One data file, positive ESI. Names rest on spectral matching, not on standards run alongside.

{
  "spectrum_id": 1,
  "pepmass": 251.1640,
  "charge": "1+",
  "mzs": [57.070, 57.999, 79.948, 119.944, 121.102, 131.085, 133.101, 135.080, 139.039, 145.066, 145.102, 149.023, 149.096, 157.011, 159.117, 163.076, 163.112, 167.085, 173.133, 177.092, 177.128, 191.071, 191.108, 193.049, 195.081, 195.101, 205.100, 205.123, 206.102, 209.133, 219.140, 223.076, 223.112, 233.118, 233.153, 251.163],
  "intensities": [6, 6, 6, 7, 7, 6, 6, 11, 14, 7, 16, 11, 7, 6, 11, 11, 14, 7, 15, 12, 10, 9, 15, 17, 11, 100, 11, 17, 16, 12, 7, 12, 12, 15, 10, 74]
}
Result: Ion C15H23O3+, likely [M+H]+ of C15H22O3; structure open. Observed at 1578 s.

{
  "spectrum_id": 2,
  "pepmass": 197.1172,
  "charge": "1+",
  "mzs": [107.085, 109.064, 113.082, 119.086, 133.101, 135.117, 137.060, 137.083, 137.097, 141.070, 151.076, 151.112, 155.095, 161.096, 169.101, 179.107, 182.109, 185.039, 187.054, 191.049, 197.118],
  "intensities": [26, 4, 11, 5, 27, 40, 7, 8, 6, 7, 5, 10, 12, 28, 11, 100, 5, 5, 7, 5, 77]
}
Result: Fragment formulas: 179.107 C11H15O2+, 161.096 C11H13O+, 151.112 C10H15O+, 135.117 C10H15+, 133.101 C10H13+, 107.085 C8H11+. Tentative: Loliolide (C11H16O3, [M+H]+), C12(C)CC(O)CC(C)(C)C1=CC(=O)O2, or a close isomer. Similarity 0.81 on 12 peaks. Observed at 1579 s.

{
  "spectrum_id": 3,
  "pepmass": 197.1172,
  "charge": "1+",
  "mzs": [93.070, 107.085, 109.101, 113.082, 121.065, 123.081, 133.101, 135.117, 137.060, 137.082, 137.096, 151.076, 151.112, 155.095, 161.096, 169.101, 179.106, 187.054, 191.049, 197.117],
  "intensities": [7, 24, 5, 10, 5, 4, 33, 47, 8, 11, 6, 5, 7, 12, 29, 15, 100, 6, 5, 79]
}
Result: Level 3: C11H16O3 | [M+H]+ | Loliolide or isomer | CC1(C)CC(O)CC2(C)OC(=O)C=C12. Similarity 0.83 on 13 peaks. Observed at 1580 s.

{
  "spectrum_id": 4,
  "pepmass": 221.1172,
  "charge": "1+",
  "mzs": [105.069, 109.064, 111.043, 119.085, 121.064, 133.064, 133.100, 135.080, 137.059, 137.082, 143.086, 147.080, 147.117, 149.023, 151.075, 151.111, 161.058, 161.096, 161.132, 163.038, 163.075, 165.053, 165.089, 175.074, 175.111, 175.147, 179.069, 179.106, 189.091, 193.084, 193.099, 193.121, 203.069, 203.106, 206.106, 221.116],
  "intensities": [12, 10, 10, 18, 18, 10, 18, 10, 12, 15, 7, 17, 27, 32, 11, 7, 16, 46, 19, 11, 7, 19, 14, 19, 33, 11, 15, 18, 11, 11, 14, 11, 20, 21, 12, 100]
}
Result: Ion formula C13H17O3+; adduct and structure open. Observed at 1581 s.
Chance of each structure for C13H16O3 [M+H]+: C=C(C(=O)O)C1CCC(C)C2CC(=O)C=C12 0.14 | something else 0.86

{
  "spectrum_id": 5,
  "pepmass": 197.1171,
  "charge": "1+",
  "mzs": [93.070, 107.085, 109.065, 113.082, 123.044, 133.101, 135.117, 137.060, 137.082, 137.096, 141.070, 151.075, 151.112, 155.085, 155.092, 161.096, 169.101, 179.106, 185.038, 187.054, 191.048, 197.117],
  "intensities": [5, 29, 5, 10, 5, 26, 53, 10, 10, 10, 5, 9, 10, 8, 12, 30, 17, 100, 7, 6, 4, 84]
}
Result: Fragment formulas: 179.106 C11H15O2+, 161.096 C11H13O+, 135.117 C10H15+. Formula C11H16O3, ion [M+H]+. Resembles Loliolide (CC1(C)CC(O)CC2(C)OC(=O)C=C12) but not peak for peak; possibly an isomer. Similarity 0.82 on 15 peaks. Observed at 1588 s.

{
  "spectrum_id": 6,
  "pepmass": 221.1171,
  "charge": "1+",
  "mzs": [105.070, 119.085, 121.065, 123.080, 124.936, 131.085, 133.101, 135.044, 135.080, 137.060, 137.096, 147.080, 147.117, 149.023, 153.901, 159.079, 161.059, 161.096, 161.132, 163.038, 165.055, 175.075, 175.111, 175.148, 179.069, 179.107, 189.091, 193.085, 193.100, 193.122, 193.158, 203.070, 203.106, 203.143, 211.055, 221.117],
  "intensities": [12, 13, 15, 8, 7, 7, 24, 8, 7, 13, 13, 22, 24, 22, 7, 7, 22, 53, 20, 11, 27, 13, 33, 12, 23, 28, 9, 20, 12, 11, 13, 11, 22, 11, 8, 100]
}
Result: Fragments: 179.107 C11H15O2+, 175.111 C12H15O+, 165.055 C9H9O3+, 161.096 C11H13O+. Ion formula C13H17O3+; adduct and structure open. Observed at 1589 s.

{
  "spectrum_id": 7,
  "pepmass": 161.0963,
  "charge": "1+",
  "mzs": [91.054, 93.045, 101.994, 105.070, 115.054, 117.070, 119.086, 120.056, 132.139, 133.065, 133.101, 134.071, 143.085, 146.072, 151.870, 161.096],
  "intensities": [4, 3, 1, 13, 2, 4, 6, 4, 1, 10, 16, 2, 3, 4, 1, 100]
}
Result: Ion formula C11H13O+; adduct and structure open. Observed at 1593 s.

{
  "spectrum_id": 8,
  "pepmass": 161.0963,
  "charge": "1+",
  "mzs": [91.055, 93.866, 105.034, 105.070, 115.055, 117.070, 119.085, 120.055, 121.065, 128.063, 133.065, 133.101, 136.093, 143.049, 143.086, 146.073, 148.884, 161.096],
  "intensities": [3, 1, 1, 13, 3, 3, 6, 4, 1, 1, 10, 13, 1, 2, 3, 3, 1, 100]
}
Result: Ion formula C11H13O+; adduct and structure open. Observed at 1596 s.

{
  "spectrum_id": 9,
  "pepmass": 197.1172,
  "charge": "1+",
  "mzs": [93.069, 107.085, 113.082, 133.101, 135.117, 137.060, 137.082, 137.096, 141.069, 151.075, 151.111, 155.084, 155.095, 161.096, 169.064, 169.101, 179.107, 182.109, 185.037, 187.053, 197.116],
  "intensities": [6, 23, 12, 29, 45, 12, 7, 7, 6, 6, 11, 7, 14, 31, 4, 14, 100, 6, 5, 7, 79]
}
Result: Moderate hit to Loliolide, CC1(C)CC(O)CC2(C)OC(=O)C=C12; C11H16O3 as [M+H]+. The formula is firmer than the structure. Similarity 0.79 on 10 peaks. Observed at 1598 s.

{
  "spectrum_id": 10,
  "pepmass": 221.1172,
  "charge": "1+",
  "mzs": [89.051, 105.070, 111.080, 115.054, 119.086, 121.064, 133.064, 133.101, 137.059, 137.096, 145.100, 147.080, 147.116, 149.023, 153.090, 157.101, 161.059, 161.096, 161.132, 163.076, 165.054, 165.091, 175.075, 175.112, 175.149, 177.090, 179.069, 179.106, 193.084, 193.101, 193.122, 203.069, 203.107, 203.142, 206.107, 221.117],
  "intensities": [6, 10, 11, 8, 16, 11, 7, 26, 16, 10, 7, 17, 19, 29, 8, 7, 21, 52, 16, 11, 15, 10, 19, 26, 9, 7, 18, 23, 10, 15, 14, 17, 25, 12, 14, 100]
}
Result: Fragment formulas: 175.112 C12H15O+, 161.096 C11H13O+, 149.023 C8H5O3+, 133.101 C10H13+. Ion formula C13H17O3+; adduct and structure open. Observed at 1598 s.

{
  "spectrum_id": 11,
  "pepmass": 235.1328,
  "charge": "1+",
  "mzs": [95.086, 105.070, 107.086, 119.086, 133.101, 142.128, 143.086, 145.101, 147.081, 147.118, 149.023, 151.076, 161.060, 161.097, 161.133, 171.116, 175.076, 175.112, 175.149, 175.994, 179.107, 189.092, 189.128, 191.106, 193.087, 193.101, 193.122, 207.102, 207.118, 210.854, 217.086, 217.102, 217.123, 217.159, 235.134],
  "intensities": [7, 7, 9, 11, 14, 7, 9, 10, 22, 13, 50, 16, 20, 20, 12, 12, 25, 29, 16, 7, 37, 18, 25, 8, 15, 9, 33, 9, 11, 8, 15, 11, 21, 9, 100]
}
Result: Ion formula C14H19O3+; adduct and structure open. Observed at 1598 s.

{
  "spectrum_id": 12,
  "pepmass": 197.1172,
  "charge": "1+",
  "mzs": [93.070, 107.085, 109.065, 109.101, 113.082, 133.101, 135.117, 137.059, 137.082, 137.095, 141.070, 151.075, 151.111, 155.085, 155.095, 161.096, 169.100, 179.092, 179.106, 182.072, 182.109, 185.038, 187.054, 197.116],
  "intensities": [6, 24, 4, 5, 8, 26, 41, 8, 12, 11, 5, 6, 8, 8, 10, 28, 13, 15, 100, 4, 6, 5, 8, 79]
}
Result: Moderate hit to Loliolide, CC1(C)CC(O)CC2(C)OC(=O)C=C12; C11H16O3 as [M+H]+. The formula is firmer than the structure. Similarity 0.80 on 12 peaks. Observed at 1599 s.

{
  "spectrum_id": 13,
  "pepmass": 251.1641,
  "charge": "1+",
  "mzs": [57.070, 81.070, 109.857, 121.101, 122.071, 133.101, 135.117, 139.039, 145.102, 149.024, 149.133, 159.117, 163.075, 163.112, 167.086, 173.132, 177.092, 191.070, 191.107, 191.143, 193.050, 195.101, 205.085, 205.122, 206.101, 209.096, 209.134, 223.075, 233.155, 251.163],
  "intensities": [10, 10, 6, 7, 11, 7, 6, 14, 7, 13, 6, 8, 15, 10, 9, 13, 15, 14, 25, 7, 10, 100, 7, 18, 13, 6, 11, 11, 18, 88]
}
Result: Fragments: 195.101 C11H15O3+, 191.107 C12H15O2+. Ion C15H23O3+, likely [M+H]+ of C15H22O3; structure open. Observed at 1600 s.

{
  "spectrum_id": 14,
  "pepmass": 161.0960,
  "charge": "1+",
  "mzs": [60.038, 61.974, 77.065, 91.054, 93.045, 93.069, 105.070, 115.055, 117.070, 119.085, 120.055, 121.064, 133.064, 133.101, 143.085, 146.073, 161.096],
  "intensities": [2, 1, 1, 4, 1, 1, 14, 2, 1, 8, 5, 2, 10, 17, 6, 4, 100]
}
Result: Ion formula C11H13O+; adduct and structure open. May be an in-source fragment. Observed at 1607 s.

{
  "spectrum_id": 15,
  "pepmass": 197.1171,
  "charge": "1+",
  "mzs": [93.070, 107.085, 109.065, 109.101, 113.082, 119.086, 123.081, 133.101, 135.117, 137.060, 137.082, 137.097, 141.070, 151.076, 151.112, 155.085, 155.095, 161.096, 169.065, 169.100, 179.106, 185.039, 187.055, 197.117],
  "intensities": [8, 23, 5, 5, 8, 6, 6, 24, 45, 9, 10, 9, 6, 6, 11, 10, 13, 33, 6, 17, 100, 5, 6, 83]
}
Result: The precursor loses H2O (water) to 179.106, H4O2 (two waters) to 161.096. Tentative: Loliolide (C11H16O3, [M+H]+), CC1(C)CC(O)CC2(C)OC(=O)C=C12, or a close isomer. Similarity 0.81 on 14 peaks. Observed at 1607 s.

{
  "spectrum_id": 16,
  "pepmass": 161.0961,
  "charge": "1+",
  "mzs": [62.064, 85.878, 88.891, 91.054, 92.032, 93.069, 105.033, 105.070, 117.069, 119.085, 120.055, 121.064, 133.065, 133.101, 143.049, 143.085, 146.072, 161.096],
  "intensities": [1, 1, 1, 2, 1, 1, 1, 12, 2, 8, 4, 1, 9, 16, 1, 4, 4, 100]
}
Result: Ion formula C11H13O+; adduct and structure open. May be an in-source fragment. Observed at 1608 s.

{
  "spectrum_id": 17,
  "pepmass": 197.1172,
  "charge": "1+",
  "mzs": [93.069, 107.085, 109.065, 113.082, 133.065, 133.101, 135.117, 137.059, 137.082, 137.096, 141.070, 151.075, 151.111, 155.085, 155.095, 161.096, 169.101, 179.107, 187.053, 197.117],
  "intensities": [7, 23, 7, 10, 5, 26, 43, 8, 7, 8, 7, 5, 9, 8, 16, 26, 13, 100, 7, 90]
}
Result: C11H16O3, [M+H]+: Loliolide or an isomer (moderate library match). CC1(C)CC(O)CC2(C)OC(=O)C=C12. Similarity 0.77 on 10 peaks. Observed at 1609 s.

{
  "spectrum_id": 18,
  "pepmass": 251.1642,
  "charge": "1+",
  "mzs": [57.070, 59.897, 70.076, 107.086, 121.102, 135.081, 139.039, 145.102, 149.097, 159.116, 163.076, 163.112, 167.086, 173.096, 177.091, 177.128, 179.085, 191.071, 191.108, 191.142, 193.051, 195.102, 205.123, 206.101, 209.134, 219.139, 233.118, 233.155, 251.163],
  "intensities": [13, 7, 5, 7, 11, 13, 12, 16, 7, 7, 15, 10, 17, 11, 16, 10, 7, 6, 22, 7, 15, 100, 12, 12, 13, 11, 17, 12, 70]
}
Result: Peaks explained: 195.102 C11H15O3+, 167.086 C13H11+, 145.102 C11H13+. Ion C15H23O3+, likely [M+H]+ of C15H22O3; structure open. Observed at 1609 s.

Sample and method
Source given for the study: environmental samples
Mass spectrometer: Q Exactive
Study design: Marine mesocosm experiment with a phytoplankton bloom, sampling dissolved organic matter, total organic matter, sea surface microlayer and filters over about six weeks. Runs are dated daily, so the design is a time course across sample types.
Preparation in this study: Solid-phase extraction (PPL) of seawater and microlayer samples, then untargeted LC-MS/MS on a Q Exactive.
Material: total organic matter
Setting: seaspray mesocosm
Extract: solid-phase extraction (PPL)
Dataset: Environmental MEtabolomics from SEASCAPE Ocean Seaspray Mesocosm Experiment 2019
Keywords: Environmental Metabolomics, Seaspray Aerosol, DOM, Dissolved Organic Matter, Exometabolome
